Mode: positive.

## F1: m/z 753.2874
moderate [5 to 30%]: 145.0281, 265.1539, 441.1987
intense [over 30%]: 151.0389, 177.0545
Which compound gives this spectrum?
Likely formula C38H44N2O14 ([M+H]+, ion C38H45N2O14+). Estimated probability 0.92. Retention time: 3.9 min.
Fragment ions: 145.0281 C9H5O2+; 151.0389 C8H7O3+; 177.0545 C10H9O3+; 265.1539 C14H21N2O3+
Candidates for C38H44N2O14 [M+H]+, with the chance of each: COc1cc(C=CC(=O)NCCCCNC(=O)C=Cc2ccc(OC3OC(COC(=O)c4ccc(O)c(OC)c4)C(O)C(O)C3O)c(OC)c2)ccc1O (in silico): 0.17; not listed: 0.83

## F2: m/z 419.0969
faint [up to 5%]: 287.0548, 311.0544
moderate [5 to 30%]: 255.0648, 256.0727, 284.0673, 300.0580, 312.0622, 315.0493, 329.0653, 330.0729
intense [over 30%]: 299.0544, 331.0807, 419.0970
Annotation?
The ion is C20H19O10+. Estimated probability 0.95. Retention time: 4.0 min.
Fragment ions: 255.0648 C15H11O4+; 256.0727 C15H12O4+•; 284.0673 C16H12O5+•; 287.0548 C15H11O6+; 299.0544 C16H11O6+; 311.0544 C17H11O6+; 312.0622 C17H12O6+•; 315.0493 C16H11O7+; 329.0653 C17H13O7+; 330.0729 C17H14O7+•; 331.0807 C17H15O7+; 419.0970 C20H19O10+ (precursor)

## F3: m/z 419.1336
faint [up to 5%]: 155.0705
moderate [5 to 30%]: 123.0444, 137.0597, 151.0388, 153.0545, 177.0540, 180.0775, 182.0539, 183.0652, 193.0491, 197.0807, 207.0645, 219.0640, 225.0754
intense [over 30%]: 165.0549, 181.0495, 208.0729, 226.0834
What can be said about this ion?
Likely formula C21H22O9 ([M+H]+, ion C21H23O9+). Class: Organooxygen compounds. Estimated probability 0.98. Retention time: 3.5 min.
Fragment ions: 123.0444 C7H7O2+; 137.0597 C8H9O2+; 151.0388 C8H7O3+; 153.0545 C8H9O3+; 155.0705 C8H11O3+; 165.0549 C9H9O3+; 177.0540 C10H9O3+; 180.0775 C10H12O3+•; 181.0495 C9H9O4+; 183.0652 C9H11O4+; 193.0491 C10H9O4+; 197.0807 C10H13O4+; 207.0645 C11H11O4+; 208.0729 C11H12O4+•; 225.0754 C11H13O5+; 226.0834 C11H14O5+•
Candidates for C21H22O9 [M+H]+, with the chance of each: COc1cc(C=CC(=O)O)ccc1OC(CO)C(=O)c1cc(OC)c(O)c(OC)c1 (in silico): 0.15; not listed: 0.85

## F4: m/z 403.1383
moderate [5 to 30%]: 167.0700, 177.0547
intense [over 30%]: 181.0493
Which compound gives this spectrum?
The ion is C21H23O8+. Estimated probability 0.99. Retention time: 3.6 min.
Fragment ions: 167.0700 C9H11O3+; 177.0547 C10H9O3+; 181.0493 C9H9O4+

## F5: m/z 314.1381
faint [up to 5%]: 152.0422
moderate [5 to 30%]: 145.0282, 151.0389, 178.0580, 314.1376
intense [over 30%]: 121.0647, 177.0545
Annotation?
The ion is C18H20NO4+. Estimated probability 1.00. Retention time: 3.5 min.
Fragment ions: 121.0647 C8H9O+; 145.0282 C9H5O2+; 151.0389 C8H7O3+; 177.0545 C10H9O3+; 314.1376 C18H20NO4+ (precursor)

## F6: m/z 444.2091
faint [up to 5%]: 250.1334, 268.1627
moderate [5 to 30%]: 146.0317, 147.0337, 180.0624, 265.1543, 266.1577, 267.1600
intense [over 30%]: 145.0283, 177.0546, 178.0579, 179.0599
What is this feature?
Unassigned. Retention time: 3.8 min.

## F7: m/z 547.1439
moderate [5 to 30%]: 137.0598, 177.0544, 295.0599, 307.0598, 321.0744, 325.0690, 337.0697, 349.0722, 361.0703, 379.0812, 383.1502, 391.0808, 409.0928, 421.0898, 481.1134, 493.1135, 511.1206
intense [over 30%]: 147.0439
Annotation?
The ion is C26H27O13+. Estimated probability 0.97. Retention time: 3.6 min.
Fragment ions: 137.0598 C8H9O2+; 147.0439 C9H7O2+; 177.0544 C10H9O3+; 295.0599 C17H11O5+; 307.0598 C18H11O5+; 321.0744 C19H13O5+; 337.0697 C19H13O6+; 379.0812 C21H15O7+; 383.1502 C22H23O6+; 409.0928 C22H17O8+; 481.1134 C25H21O10+; 493.1135 C26H21O10+

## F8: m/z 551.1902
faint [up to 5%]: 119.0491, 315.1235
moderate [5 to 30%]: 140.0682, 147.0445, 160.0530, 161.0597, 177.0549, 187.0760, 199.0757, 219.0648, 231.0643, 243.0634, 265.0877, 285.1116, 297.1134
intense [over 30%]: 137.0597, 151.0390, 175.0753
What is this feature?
Likely formula C30H30O10 ([M+H]+, ion C30H31O10+). Estimated probability 0.96. Retention time: 3.8 min.
Fragment ions: 119.0491 C8H7O+; 137.0597 C8H9O2+; 147.0445 C9H7O2+; 151.0390 C8H7O3+; 161.0597 C10H9O2+; 175.0753 C11H11O2+; 177.0549 C10H9O3+; 187.0760 C12H11O2+; 199.0757 C13H11O2+; 219.0648 C12H11O4+; 231.0643 C13H11O4+; 285.1116 C17H17O4+; 315.1235 C18H19O5+

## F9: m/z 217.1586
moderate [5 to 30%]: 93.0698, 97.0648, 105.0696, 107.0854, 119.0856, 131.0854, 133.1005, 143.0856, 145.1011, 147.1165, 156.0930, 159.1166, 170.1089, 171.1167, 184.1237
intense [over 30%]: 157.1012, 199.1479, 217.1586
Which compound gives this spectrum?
The ion is C15H21O+. Estimated probability 1.00. Retention time: 3.8 min.
Fragment ions: 93.0698 C7H9+; 97.0648 C6H9O+; 105.0696 C8H9+; 107.0854 C8H11+; 119.0856 C9H11+; 131.0854 C10H11+; 133.1005 C10H13+; 143.0856 C11H11+; 145.1011 C11H13+; 147.1165 C11H15+; 156.0930 C12H12+•; 157.1012 C12H13+; 159.1166 C12H15+; 170.1089 C13H14+•; 171.1167 C13H15+; 184.1237 C14H16+•; 199.1479 C15H19+; 217.1586 C15H21O+ (precursor)

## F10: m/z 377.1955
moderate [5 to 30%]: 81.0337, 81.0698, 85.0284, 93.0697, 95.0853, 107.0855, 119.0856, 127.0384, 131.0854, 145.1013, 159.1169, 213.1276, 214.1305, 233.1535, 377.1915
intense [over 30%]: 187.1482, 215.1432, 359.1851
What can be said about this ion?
The ion is C21H29O6+. Estimated probability 1.00. Retention time: 4.0 min.
Fragment ions: 81.0337 C5H5O+; 81.0698 C6H9+; 85.0284 C4H5O2+; 93.0697 C7H9+; 95.0853 C7H11+; 107.0855 C8H11+; 119.0856 C9H11+; 127.0384 C6H7O3+; 131.0854 C10H11+; 145.1013 C11H13+; 159.1169 C12H15+; 187.1482 C14H19+; 213.1276 C15H17O+; 215.1432 C15H19O+; 233.1535 C15H21O2+; 359.1851 C21H27O5+; 377.1915 C21H29O6+ (precursor)

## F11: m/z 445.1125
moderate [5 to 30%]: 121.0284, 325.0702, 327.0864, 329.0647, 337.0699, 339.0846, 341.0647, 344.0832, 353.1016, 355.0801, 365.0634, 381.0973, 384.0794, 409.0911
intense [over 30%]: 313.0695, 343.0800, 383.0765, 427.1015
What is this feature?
The ion is C22H21O10+. Class: Flavonoids. Estimated probability 1.00. Retention time: 3.6 min.
Fragment ions: 121.0284 C7H5O2+; 313.0695 C17H13O6+; 325.0702 C18H13O6+; 327.0864 C18H15O6+; 329.0647 C17H13O7+; 337.0699 C19H13O6+; 341.0647 C18H13O7+; 343.0800 C18H15O7+; 353.1016 C20H17O6+; 355.0801 C19H15O7+; 381.0973 C21H17O7+; 383.0765 C20H15O8+; 409.0911 C22H17O8+; 427.1015 C22H19O9+

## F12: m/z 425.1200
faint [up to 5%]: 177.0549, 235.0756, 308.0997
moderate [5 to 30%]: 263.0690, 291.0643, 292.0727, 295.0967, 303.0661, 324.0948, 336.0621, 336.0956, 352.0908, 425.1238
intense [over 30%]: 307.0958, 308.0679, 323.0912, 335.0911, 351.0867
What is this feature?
The ion is C21H22NaO8+. Another ion of the same compound would help confirm this. Estimated probability 0.97. Retention time: 3.6 min.
Fragment ions: 177.0549 C10H9O3+; 235.0756 C16H11O2+; 291.0643 C18H11O4+; 292.0727 C18H12O4+•; 295.0967 C18H15O4+; 303.0661 C19H11O4+; 307.0958 C19H15O4+; 308.0679 C18H12O5+•; 323.0912 C19H15O5+; 335.0911 C20H15O5+; 351.0867 C20H15O6+; 425.1238 C21H22NaO8+ (precursor)

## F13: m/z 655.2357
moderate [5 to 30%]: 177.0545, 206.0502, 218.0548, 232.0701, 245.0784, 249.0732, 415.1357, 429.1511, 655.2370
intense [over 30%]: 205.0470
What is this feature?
Likely formula C32H40O13 ([M+Na]+, ion C32H40NaO13+). Estimated probability 0.98. Retention time: 3.5 min.
Fragment ions: 177.0545 C10H9O3+; 205.0470 C9H10NaO4+; 218.0548 C10H11NaO4+•; 232.0701 C11H13NaO4+•; 245.0784 C12H14NaO4+; 249.0732 C11H14NaO5+; 415.1357 C20H24NaO8+; 429.1511 C21H26NaO8+; 655.2370 C32H40NaO13+ (precursor)
Candidates for C32H40O13 [M+Na]+, with the chance of each: COc1cc(C(O)C(CO)Oc2c(OC)cc(C(O)C(CO)Oc3c(OC)cc(C=CCO)cc3OC)cc2OC)ccc1O (in silico): 0.08; COc1cc(C(O)C(CO)Oc2c(OC)cc(C=CCO)cc2OC)ccc1OC(CO)C(O)c1cc(OC)c(O)c(OC)c1 (in silico): 0.03; not listed: 0.89

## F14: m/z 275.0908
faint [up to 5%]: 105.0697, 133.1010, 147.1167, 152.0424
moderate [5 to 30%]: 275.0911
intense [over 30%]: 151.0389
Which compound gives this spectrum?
Likely formula C15H14O5 ([M+H]+, ion C15H15O5+). Estimated probability 0.82. Retention time: 3.7 min.
Fragment ions: 105.0697 C8H9+; 151.0389 C8H7O3+; 275.0911 C15H15O5+ (precursor)

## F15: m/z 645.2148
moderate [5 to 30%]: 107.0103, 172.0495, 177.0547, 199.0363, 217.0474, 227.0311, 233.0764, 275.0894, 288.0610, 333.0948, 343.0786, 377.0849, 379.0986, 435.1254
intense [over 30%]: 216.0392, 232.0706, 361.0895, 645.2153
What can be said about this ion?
Likely formula C30H38O14 ([M+Na]+, ion C30H38NaO14+). Estimated probability 1.00. Retention time: 3.6 min.
Fragment ions: 107.0103 C4H4NaO2+; 172.0495 C9H9NaO2+•; 177.0547 C10H9O3+; 199.0363 C10H8NaO3+; 216.0392 C10H9NaO4+•; 217.0474 C10H10NaO4+; 227.0311 C11H8NaO4+; 232.0706 C11H13NaO4+•; 275.0894 C13H16NaO5+; 288.0610 C13H13NaO6+•; 333.0948 C15H18NaO7+; 343.0786 C16H16NaO7+; 361.0895 C16H18NaO8+; 377.0849 C16H18NaO9+; 379.0986 C16H20NaO9+; 435.1254 C19H24NaO10+; 645.2153 C30H38NaO14+ (precursor)

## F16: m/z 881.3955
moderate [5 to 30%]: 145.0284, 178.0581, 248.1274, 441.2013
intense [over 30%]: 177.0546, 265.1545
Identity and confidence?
The ion is C48H57N4O12+. Class: Cinnamic acids and derivatives. Estimated probability 0.97. Retention time: 3.8 min.
Fragment ions: 145.0284 C9H5O2+; 177.0546 C10H9O3+; 248.1274 C14H18NO3+; 265.1545 C14H21N2O3+; 441.2013 C24H29N2O6+
Candidates for C24H28N2O6 [2M+H]+, with the chance of each: Diferuloyl putrescine, COc1cc(C=CC(=O)NCCCCNC(=O)C=Cc2ccc(O)c(OC)c2)ccc1O: 0.30; not listed: 0.70

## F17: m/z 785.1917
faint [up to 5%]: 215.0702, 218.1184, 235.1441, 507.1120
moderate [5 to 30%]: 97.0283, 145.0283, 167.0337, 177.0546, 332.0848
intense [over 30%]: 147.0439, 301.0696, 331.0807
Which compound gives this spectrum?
Likely formula C37H36O19 ([M+H]+, ion C37H37O19+). Class: Flavonoids. Estimated probability 0.91. Retention time: 3.7 min.
Fragment ions: 97.0283 C5H5O2+; 145.0283 C9H5O2+; 147.0439 C9H7O2+; 167.0337 C8H7O4+; 177.0546 C10H9O3+; 215.0702 C13H11O3+; 301.0696 C16H13O6+; 331.0807 C17H15O7+; 507.1120 C23H23O13+

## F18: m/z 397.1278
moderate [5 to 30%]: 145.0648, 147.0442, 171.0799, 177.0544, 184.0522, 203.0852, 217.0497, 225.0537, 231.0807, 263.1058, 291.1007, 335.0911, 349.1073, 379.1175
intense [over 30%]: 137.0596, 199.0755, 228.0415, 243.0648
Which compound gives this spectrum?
The ion is best explained as C22H21O7+. Retention time: 4.0 min.
Fragment ions: 137.0596 C8H9O2+; 145.0648 C10H9O+; 147.0442 C9H7O2+; 171.0799 C12H11O+; 177.0544 C10H9O3+; 184.0522 C12H8O2+•; 199.0755 C13H11O2+; 203.0852 C16H11+; 217.0497 C12H9O4+; 225.0537 C14H9O3+; 228.0415 C13H8O4+•; 231.0807 C17H11O+; 243.0648 C14H11O4+; 263.1058 C18H15O2+; 291.1007 C19H15O3+; 335.0911 C20H15O5+; 349.1073 C21H17O5+; 379.1175 C22H19O6+

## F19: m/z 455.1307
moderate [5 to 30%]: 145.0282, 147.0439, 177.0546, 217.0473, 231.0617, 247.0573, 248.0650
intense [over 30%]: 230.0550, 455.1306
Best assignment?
Likely formula C22H24O9 ([M+Na]+, ion C22H24NaO9+). Estimated probability 0.97. Retention time: 3.9 min.
Fragment ions: 145.0282 C9H5O2+; 147.0439 C9H7O2+; 177.0546 C10H9O3+; 217.0473 C10H10NaO4+; 230.0550 C11H11NaO4+•; 231.0617 C11H12NaO4+; 247.0573 C11H12NaO5+; 455.1306 C22H24NaO9+ (precursor)
Candidates for C22H24O9 [M+Na]+, with the chance of each: COc1cc(C(=O)C(CO)Oc2c(OC)cc(C=CC=O)cc2OC)cc(OC)c1O (in silico): 0.15; COC(=O)C=Cc1ccc(OC(CO)C(=O)c2cc(OC)c(O)c(OC)c2)c(OC)c1 (in silico): 0.07; not listed: 0.78

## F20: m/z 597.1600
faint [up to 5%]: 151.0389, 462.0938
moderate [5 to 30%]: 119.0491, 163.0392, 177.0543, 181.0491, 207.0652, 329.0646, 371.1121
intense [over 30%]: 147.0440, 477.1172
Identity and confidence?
Best ion formula, uncertain: C30H29O13+. Estimated probability 0.82. Retention time: 3.8 min.
Fragment ions: 119.0491 C8H7O+; 147.0440 C9H7O2+; 151.0389 C8H7O3+; 163.0392 C9H7O3+; 177.0543 C10H9O3+; 181.0491 C9H9O4+; 207.0652 C11H11O4+; 329.0646 C17H13O7+; 371.1121 C20H19O7+; 477.1172 C26H21O9+

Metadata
Source given for the study: C57BL/6N
Mass spectrometer: Q Exactive
Preparation in this study: Stool extracted with methanol-water (1:1); LC-MS/MS on Q Exactive, C18 reverse phase column, positive mode, sulfa drug internal standards.
Sample: latitude and longitude as deposited: 42.06 N, 87.67 W; method: C18 reverse phase, positive mode, Q Exactive; material: rodent bedding; time: post stress; extract: methanol-water (1:1)
Data set: ONR Primary - Stool
Keywords: sleep, GNPS, ONR, Stool, Metabolomics
